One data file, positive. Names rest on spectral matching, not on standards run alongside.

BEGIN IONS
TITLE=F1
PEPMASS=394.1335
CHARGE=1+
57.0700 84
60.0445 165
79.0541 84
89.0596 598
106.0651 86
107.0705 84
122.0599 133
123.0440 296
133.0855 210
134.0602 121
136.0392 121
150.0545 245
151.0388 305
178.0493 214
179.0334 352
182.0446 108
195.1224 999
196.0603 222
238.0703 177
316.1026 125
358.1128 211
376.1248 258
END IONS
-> Composition C15H24NO11+; not identified further. Observed at 8.4 min.
Peak formulas, by exact mass: 376.1248 = C15H22NO10+ loss of H2O; 358.1128 = C15H20NO9+ loss of 2 H2O; 316.1026 = C13H18NO8+ loss of C2H6O3; 196.0603 = C9H10NO4+; 195.1224 = C8H19O5+; 182.0446 = C8H8NO4+; 179.0334 = C9H7O4+; 178.0493 = C9H8NO3+; 151.0388 = C8H7O3+; 150.0545 = C8H8NO2+; 136.0392 = C7H6NO2+; 134.0602 = C8H8NO+; 133.0855 = C6H13O3+; 123.0440 = C7H7O2+; 122.0599 = C7H8NO+; 107.0705 = C4H11O3+; 106.0651 = C7H8N+; 89.0596 = C4H9O2+; 79.0541 = C6H7+; 60.0445 = C2H6NO+; 57.0700 = C4H9+

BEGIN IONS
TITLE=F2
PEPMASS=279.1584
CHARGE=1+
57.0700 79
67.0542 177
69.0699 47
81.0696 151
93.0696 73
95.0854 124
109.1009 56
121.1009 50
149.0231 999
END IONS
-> C16H22O4, [M+H]+: Dibutyl phthalate or an isomer (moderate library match). CCCCOC(=O)c1ccccc1C(=O)OCCCC. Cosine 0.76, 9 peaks. Observed at 8.5 min.
Peak formulas, by exact mass: 149.0231 = C8H5O3+; 121.1009 = C9H13+; 109.1009 = C8H13+; 95.0854 = C7H11+; 81.0696 = C6H9+; 69.0699 = C5H9+; 67.0542 = C5H7+; 57.0700 = C4H9+

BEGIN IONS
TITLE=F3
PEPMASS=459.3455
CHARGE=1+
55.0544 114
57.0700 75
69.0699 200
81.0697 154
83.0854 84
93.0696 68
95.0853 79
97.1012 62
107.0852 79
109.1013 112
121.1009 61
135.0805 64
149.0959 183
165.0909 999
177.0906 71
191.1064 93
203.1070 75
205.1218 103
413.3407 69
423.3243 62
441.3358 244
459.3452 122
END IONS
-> Composition C29H47O4+; not identified further. Class: Prenol lipids. Observed at 8.4 min.
Peak formulas, by exact mass: 459.3452 = C29H47O4+ (precursor); 441.3358 = C29H45O3+ loss of H2O; 423.3243 = C29H43O2+ loss of 2 H2O; 413.3407 = C28H45O2+ loss of CH2O2; 205.1218 = C13H17O2+; 203.1070 = C13H15O2+; 191.1064 = C12H15O2+; 177.0906 = C11H13O2+; 165.0909 = C10H13O2+; 149.0959 = C10H13O+; 135.0805 = C9H11O+; 121.1009 = C9H13+; 109.1013 = C8H13+; 107.0852 = C8H11+; 97.1012 = C7H13+; 95.0853 = C7H11+; 93.0696 = C7H9+; 83.0854 = C6H11+; 81.0697 = C6H9+; 69.0699 = C5H9+; 57.0700 = C4H9+; 55.0544 = C4H7+

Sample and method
Species: Mus musculus
Acquired on: Q Exactive
Preparation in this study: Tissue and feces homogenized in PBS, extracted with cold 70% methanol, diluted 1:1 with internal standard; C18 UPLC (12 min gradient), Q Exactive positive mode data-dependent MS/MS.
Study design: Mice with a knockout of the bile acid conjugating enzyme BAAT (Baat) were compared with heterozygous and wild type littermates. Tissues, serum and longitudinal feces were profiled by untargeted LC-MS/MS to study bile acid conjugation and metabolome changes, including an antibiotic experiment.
Material: feces
Genotype: wild type
Extract: 70% methanol
Study: BAAT knockout mouse metabolome
